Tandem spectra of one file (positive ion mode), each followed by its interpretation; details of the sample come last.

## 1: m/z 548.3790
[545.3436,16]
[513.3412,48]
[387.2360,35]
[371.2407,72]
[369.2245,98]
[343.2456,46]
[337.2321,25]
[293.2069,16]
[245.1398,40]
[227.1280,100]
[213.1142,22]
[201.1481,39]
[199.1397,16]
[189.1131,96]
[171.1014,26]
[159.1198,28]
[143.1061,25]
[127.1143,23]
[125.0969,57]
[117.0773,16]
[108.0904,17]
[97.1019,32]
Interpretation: Ion formula C28H54NO9+; adduct and structure open. Another ion of the same compound would help confirm this. Estimated probability 0.93. RT = 6.3 min.
Peaks:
- 97.1019: C7H13+
- 125.0969: C8H13O+
- 143.1061: C8H15O2+
- 171.1014: C9H15O3+
- 189.1131: C9H17O4+
- 201.1481: C11H21O3+
- 213.1142: C14H15NO+•
- 245.1398: C12H21O5+
- 371.2407: C20H35O6+
- 387.2360: C20H35O7+
- 513.3412: C28H49O8+

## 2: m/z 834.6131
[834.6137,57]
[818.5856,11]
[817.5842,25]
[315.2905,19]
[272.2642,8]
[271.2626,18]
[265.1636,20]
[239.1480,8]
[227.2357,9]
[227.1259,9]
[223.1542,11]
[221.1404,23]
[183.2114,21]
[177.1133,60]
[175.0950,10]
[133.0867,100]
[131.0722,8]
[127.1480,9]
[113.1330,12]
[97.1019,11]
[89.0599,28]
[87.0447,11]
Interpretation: Ion formula C41H88NO15+; adduct and structure open. Class: Organooxygen compounds. Estimated probability 0.96. RT = 6.6 min.
Peaks:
- 87.0447: C4H7O2+
- 89.0599: C4H9O2+
- 97.1019: C7H13+
- 113.1330: C8H17+
- 127.1480: C9H19+
- 133.0867: C6H13O3+
- 177.1133: C8H17O4+
- 183.2114: C13H27+
- 221.1404: C13H19NO2+•
- 223.1542: C10H23O5+
- 227.2357: C15H31O+
- 239.1480: C10H23O6+
- 265.1636: C12H25O6+
- 271.2626: C17H35O2+
- 315.2905: C19H39O3+
- 817.5842: C41H85O15+
- 834.6137: C41H88NO15+ precursor

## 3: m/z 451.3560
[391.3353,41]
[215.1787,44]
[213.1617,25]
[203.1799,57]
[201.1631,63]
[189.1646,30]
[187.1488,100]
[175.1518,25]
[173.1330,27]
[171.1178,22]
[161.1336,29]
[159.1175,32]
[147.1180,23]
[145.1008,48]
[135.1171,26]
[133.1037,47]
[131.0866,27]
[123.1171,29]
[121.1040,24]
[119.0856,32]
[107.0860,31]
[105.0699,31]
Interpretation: Ion formula C31H47O2+; adduct and structure open. Class: Prenol lipids. Estimated probability 1.00. RT = 7.9 min.
Peaks:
- 105.0699: C8H9+
- 107.0860: C8H11+
- 119.0856: C9H11+
- 123.1171: C9H15+
- 131.0866: C10H11+
- 135.1171: C10H15+
- 145.1008: C11H13+
- 159.1175: C12H15+
- 161.1336: C12H17+
- 171.1178: C13H15+
- 173.1330: C13H17+
- 187.1488: C14H19+
- 189.1646: C14H21+
- 201.1631: C15H21+
- 203.1799: C15H23+
- 215.1787: C16H23+
- 391.3353: C29H43+

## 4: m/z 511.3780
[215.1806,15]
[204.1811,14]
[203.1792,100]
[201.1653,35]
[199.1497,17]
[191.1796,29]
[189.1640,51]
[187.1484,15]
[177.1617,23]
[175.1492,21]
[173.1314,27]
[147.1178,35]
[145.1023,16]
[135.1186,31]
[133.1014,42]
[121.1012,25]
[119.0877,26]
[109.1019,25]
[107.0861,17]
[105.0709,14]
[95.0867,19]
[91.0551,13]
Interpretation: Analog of 3-Hydroxy-11-ursen-28,13-olide (CC1CCC23CCC4(C)C5(C)CCC6C(C)(C)C(O)CCC6(C)C5C=CC4(OC2=O)C3C1C); mass difference +56.0262, +C3H4O. 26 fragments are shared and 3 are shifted. Ion C33H51O4+, neutral C33H50O4. The scaffold is a hypothesis. RT = 7.9 min.
Peaks:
- 91.0551: C7H7+
- 105.0709: C8H9+
- 107.0861: C8H11+
- 109.1019: C8H13+
- 121.1012: C9H13+
- 133.1014: C10H13+
- 147.1178: C11H15+
- 173.1314: C13H17+
- 175.1492: C13H19+
- 187.1484: C14H19+
- 189.1640: C14H21+
- 191.1796: C14H23+
- 203.1792: C15H23+
- 215.1806: C16H23+

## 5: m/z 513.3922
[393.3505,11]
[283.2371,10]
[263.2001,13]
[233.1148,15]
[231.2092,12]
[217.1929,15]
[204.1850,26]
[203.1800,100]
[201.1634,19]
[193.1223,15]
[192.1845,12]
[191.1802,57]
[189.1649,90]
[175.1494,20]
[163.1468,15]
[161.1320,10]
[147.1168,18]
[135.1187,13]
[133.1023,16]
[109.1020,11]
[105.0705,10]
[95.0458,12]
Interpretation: Ion formula C33H53O4+; adduct and structure open. Class: Prenol lipids. Estimated probability 1.00. RT = 8.9 min.
Peaks:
- 105.0705: C8H9+
- 109.1020: C8H13+
- 133.1023: C10H13+
- 147.1168: C11H15+
- 161.1320: C12H17+
- 189.1649: C14H21+
- 191.1802: C14H23+
- 193.1223: C12H17O2+
- 201.1634: C15H21+
- 203.1800: C15H23+
- 263.2001: C17H27O2+
- 393.3505: C29H45+

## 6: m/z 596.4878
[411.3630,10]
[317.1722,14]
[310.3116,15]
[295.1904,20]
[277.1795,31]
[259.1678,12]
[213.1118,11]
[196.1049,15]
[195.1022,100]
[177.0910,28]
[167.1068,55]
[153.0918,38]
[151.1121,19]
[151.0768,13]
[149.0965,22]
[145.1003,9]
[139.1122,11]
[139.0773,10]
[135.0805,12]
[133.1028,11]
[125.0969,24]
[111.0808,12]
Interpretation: C35H66NO6+; most likely C35H62O6 as [M+NH4]+. No structure assigned. Estimated probability 0.92. RT = 9.0 min.
Peaks:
- 111.0808: C7H11O+
- 125.0969: C8H13O+
- 135.0805: C9H11O+
- 139.1122: C9H15O+
- 145.1003: C11H13+
- 149.0965: C10H13O+
- 151.1121: C10H15O+
- 153.0918: C9H13O2+
- 167.1068: C10H15O2+
- 177.0910: C11H13O2+
- 195.1022: C11H15O3+
- 213.1118: C11H17O4+
- 259.1678: C17H23O2+
- 277.1795: C17H25O3+
- 295.1904: C17H27O4+
- 310.3116: C20H40NO+

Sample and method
Organism or sample type: Homo sapiens
Acquired on: maXis
Study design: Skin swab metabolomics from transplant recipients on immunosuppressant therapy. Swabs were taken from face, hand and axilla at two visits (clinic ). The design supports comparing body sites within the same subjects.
Material: face skin swab
Extract: methanol 100%
Clinical group: transplant recipients, chronic illness
Side: Left
Treatment: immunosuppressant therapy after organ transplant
Time: clinic visit
Method: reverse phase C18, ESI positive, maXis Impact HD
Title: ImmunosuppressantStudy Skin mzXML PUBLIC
